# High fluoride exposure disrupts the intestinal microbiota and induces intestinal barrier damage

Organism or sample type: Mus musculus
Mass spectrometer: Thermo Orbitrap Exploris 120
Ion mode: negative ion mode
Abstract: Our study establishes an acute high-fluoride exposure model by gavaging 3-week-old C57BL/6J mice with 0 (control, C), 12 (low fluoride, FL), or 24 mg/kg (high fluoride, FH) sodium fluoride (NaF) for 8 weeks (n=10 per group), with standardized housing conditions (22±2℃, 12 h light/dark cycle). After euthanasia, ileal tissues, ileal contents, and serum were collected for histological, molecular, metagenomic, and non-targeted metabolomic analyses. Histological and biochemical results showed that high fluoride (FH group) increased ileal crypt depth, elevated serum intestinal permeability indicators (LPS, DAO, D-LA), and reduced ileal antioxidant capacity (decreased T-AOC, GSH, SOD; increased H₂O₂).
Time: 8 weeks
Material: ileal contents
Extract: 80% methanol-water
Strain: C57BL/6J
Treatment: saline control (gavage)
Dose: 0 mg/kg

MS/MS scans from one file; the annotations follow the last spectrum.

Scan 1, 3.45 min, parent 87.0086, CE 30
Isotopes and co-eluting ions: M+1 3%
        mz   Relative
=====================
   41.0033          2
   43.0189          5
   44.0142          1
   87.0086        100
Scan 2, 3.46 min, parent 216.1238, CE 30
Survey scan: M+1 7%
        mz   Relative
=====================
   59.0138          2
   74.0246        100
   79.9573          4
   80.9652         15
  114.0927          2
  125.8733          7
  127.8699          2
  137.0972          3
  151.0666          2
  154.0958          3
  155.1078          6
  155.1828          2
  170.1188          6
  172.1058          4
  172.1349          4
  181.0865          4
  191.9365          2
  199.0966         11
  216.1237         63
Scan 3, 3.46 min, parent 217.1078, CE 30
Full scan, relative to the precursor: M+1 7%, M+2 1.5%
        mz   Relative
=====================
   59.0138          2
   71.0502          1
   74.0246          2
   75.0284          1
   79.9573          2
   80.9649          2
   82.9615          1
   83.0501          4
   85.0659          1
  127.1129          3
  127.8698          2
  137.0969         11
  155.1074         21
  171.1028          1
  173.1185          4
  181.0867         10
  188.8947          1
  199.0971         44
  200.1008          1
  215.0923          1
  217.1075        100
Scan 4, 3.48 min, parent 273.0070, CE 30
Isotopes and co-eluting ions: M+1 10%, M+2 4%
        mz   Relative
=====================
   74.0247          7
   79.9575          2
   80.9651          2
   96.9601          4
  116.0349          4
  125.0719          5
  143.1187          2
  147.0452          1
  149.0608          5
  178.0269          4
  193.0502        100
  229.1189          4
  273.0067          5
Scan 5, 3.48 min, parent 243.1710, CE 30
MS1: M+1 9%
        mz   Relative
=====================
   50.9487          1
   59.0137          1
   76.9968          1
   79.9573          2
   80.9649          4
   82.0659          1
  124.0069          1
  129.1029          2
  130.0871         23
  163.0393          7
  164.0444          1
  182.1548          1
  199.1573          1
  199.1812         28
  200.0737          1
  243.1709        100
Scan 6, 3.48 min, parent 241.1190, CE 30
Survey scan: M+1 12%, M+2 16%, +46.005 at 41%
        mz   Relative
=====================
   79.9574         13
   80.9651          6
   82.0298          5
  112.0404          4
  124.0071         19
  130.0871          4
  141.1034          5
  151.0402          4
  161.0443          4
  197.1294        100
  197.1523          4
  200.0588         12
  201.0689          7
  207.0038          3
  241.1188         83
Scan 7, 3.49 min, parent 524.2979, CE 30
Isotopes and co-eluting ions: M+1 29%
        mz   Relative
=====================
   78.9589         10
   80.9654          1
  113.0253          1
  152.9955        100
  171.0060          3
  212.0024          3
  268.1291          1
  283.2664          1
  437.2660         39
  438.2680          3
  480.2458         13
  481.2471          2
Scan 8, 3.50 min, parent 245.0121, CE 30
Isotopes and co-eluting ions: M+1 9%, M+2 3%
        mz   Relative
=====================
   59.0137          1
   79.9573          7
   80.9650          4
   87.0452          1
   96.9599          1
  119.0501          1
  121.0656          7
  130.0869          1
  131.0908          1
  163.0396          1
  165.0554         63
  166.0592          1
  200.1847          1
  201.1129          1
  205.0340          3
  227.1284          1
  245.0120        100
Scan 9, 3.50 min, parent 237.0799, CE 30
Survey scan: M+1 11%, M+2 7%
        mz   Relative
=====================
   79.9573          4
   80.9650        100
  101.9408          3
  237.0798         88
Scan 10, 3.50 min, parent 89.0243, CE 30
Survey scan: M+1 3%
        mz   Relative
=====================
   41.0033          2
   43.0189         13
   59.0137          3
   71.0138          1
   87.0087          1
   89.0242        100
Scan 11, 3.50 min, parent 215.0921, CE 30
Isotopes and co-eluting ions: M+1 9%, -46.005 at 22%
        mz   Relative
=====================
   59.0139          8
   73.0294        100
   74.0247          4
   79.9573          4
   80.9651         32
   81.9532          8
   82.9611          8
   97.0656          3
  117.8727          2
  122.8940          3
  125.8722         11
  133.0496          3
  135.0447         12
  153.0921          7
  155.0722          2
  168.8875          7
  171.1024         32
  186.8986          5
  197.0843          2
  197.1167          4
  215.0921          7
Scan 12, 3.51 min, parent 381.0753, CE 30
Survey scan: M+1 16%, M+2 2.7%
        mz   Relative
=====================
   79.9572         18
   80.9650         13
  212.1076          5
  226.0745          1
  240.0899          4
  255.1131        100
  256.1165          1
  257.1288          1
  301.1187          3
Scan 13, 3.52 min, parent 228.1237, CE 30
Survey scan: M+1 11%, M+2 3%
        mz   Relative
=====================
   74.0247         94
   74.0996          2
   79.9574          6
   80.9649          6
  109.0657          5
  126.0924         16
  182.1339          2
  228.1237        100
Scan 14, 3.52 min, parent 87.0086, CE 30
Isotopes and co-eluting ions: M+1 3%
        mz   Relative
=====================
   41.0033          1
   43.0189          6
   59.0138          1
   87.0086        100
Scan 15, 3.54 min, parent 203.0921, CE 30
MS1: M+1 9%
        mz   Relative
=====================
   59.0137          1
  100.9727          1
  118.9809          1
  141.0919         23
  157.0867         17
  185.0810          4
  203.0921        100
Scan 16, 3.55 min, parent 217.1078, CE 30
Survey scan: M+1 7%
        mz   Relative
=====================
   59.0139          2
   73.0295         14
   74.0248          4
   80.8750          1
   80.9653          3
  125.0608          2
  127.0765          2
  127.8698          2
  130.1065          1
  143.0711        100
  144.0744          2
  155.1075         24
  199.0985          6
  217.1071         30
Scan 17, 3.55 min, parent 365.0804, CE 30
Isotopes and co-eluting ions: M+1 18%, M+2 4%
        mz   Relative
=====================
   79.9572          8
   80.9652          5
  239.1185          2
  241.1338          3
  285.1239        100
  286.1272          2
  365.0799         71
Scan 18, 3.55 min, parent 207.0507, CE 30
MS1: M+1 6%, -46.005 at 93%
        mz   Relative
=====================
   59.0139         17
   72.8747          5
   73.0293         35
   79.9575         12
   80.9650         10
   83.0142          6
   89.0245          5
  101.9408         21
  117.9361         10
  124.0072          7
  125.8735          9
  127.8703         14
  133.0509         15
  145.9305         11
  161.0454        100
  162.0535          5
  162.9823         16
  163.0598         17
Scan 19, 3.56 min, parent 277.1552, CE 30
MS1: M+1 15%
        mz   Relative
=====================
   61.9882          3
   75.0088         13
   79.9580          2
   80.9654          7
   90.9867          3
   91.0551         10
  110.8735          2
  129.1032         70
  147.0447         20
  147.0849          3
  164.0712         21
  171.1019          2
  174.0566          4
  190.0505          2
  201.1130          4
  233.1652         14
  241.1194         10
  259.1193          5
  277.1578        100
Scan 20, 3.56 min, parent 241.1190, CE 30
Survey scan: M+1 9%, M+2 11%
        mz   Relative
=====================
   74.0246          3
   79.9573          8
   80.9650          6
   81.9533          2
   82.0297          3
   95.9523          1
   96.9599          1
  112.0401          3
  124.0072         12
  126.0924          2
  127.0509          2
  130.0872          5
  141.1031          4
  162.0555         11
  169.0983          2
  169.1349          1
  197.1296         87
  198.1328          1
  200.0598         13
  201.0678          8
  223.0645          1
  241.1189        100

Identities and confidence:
1 (87.0086): The ion is C3H3O3-.
Peaks:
- 41.0033 C2HO-
- 43.0189 C2H3O-
- 87.0086 C3H3O3- (precursor)
2 (216.1238): The ion is C10H18NO4-. Likely class: Carboxylic acids and derivatives.
Peaks:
- 74.0246 C2H4NO2-
- 155.1078 C9H15O2-
- 170.1188 C9H16NO2-
- 172.1349 C9H18NO2-
- 181.0865 C10H13O3-
- 199.0966 C10H15O4-
- 216.1237 C10H18NO4- (precursor)
3 (217.1078): Level 3: related to the [M-H]- ion of 4-Oxododecanedioic acid, O=C(O)CCCCCCCC(=O)CCC(=O)O, with -C2H2 (-26.0157 Da). (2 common, 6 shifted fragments) Ion C10H17O5-, neutral C10H18O5. The scaffold is a hypothesis.
Peaks:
- 59.0138 C2H3O2-
- 71.0502 C4H7O-
- 83.0501 C5H7O-
- 137.0969 C9H13O-
- 155.1074 C9H15O2-
- 171.1028 C9H15O3-
- 173.1185 C9H17O3-
- 181.0867 C10H13O3-
- 199.0971 C10H15O4-
- 217.1075 C10H17O5- (precursor)
4 (273.0070): C10H9O7S-; most likely C10H10O7S as [M-H]-. No structure assigned. Likely class: Cinnamic acids and derivatives.
Peaks:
- 96.9601 HO4S-
- 149.0608 C9H9O2-
- 193.0502 C10H9O4-
- 273.0067 C10H9O7S- (precursor)
Chance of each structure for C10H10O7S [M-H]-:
- ferulic acid 4-sulfate, COc1cc(C=CC(=O)O)ccc1OS(=O)(=O)O (0.48)
- Isoferulic acid 3-sulfate, COc1ccc(C=CC(=O)O)cc1OS(=O)(=O)O (0.09)
- not listed (0.43)
5 (243.1710): C12H23N2O3-; most likely C12H24N2O3 as [M-H]-. No structure assigned. Likely class: Carboxylic acids and derivatives.
Peaks:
- 82.0659 C5H8N-
- 129.1029 C6H13N2O-
- 130.0871 C6H12NO2-
- 199.1812 C11H23N2O-
- 243.1709 C12H23N2O3- (precursor)
Chance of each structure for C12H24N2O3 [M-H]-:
- H-Leu-Ile-OH, CCC(C)C(NC(=O)C(N)CC(C)C)C(=O)O (0.07)
- H-Ile-Leu-OH, CCC(C)C(N)C(=O)NC(CC(C)C)C(=O)O (0.04)
- Leucylleucine, CC(C)CC(N)C(=O)NC(CC(C)C)C(=O)O (0.03)
- not listed (0.86)
6 (241.1190): C11H17N2O4-; most likely C11H18N2O4 as [M-H]-. No structure assigned. Likely class: Carboxylic acids and derivatives.
Peaks:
- 82.0298 C4H4NO-
- 141.1034 C7H13N2O-
- 197.1294 C10H17N2O2-
- 241.1188 C11H17N2O4- (precursor)
Chance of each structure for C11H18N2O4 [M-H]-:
- Pyroglutamylleucine, CC(C)CC(NC(=O)C1CCC(=O)N1)C(=O)O (0.21)
- PyroglutamylIsoleucine, CCC(C)C(NC(=O)C1CCC(=O)N1)C(=O)O (0.04)
- not listed (0.75)
7 (524.2979): LPS 18:0, C24H48NO9P, [M-H]- (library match). The spectrum gives chain length, not branching or attachment site. (lysophosphatidylserine).
Peaks:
- 78.9589 O3P-
- 152.9955 C3H6O5P-
- 171.0060 C3H8O6P-
- 437.2660 C21H42O7P-
8 (245.0121): C9H9O6S-; most likely C9H10O6S as [M-H]-. No structure assigned.
Peaks:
- 80.9650 HO3S-
- 121.0656 C8H9O-
- 165.0554 C9H9O3-
- 245.0120 C9H9O6S- (precursor)
Chance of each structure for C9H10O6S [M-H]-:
- 2-[4-(sulfooxy)phenyl]propanoic acid, CC(C(=O)O)c1ccc(OS(=O)(=O)O)cc1 (0.13)
- 3-[4-(sulfooxy)phenyl]propanoic acid, O=C(O)CCc1ccc(OS(=O)(=O)O)cc1 (0.12)
- 3-(3-Hydroxyphenyl)propionic acid sulfate, O=C(O)CCc1cccc(OS(=O)(=O)O)c1 (0.11)
- not listed (0.64)
9 (237.0799): C9H17O5S-; most likely C9H18O5S as [M-H]-. No structure assigned.
Peaks:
- 80.9650 HO3S-
- 237.0798 C9H17O5S- (precursor)
Chance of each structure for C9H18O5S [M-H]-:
- CCCCCCOC(=O)CCS(=O)(=O)O (in silico) (0.05)
- 1-hydroxy-3-oxononane-1-sulfonic acid, CCCCCCC(=O)CC(O)S(=O)(=O)O (0.04)
- CCCCCCC(CC(=O)O)S(=O)(=O)O (in silico) (0.03)
- not listed (0.88)
10 (89.0243): The ion is C3H5O3-.
Peaks:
- 41.0033 C2HO-
- 43.0189 C2H3O-
- 59.0137 C2H3O2-
- 71.0138 C3H3O2-
- 89.0242 C3H5O3- (precursor)
11 (215.0921): The ion is C10H15O5-.
Peaks:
- 59.0139 C2H3O2-
- 73.0294 C3H5O2-
- 135.0447 C8H7O2-
- 153.0921 C9H13O2-
- 171.1024 C9H15O3-
- 215.0921 C10H15O5- (precursor)
12 (381.0753): Formula only (level 4): C16H18N2O7S, [M-H]-.
Peaks:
- 80.9650 HO3S-
- 212.1076 C14H14NO-
- 255.1131 C15H15N2O2-
13 (228.1237): C11H18NO4-; most likely C11H19NO4 as [M-H]-. No structure assigned.
Peaks:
- 74.0247 C2H4NO2-
- 109.0657 C7H9O-
- 126.0924 C7H12NO-
- 228.1237 C11H18NO4- (precursor)
Chance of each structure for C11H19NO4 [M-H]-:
- CC1(C)CC(C(=O)NCC(=O)O)C(C)(C)O1 (in silico) (0.15)
- not listed (0.85)
14 (87.0086): The ion is C3H3O3-. Possibly formed in the source.
Peaks:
- 41.0033 C2HO-
- 43.0189 C2H3O-
- 59.0138 C2H3O2-
- 87.0086 C3H3O3- (precursor)
15 (203.0921): The ion is C9H15O5-.
Peaks:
- 59.0137 C2H3O2-
- 141.0919 C8H13O2-
- 157.0867 C8H13O3-
- 185.0810 C9H13O4-
- 203.0921 C9H15O5- (precursor)
16 (217.1078): The ion is C10H17O5-.
Peaks:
- 73.0295 C3H5O2-
- 143.0711 C7H11O3-
- 155.1075 C9H15O2-
- 217.1071 C10H17O5- (precursor)
17 (365.0804): C16H17N2O6S-; most likely C16H18N2O6S as [M-H]-. No structure assigned.
Peaks:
- 80.9652 HO3S-
- 285.1239 C16H17N2O3-
- 365.0799 C16H17N2O6S- (precursor)
18 (207.0507): The ion is C7H11O7-.
Peaks:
- 59.0139 C2H3O2-
- 73.0293 C3H5O2-
- 83.0142 C4H3O2-
- 89.0245 C3H5O3-
- 133.0509 C5H9O4-
- 161.0454 C6H9O5-
19 (277.1552): Formula C15H22N2O3, ion [M-H]-. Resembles H-Leu-Phe-OH (CC(C)CC(N)C(=O)NC(Cc1ccccc1)C(=O)O) but not peak for peak; possibly an isomer. Belongs to Organic acids and derivatives > Carboxylic acids and derivatives.
Peaks:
- 91.0551 C7H7-
- 129.1032 C6H13N2O-
- 147.0447 C9H7O2-
- 164.0712 C9H10NO2-
- 233.1652 C14H21N2O-
- 277.1578 C15H21N2O3- (precursor)
20 (241.1190): C11H17N2O4-; most likely C11H18N2O4 as [M-H]-. No structure assigned.
Peaks:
- 130.0872 C6H12NO2-
- 141.1031 C7H13N2O-
- 162.0555 C9H8NO2-
- 197.1296 C10H17N2O2-
- 241.1189 C11H17N2O4- (precursor)
Chance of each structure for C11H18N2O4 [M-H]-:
- Pyroglutamylleucine, CC(C)CC(NC(=O)C1CCC(=O)N1)C(=O)O (0.41)
- PyroglutamylIsoleucine, CCC(C)C(NC(=O)C1CCC(=O)N1)C(=O)O (0.28)
- 2-[(5-oxopyrrolidine-2-carbonyl)amino]hexanoic acid, CCCCC(NC(=O)C1CCC(=O)N1)C(=O)O (0.05)
- not listed (0.26)
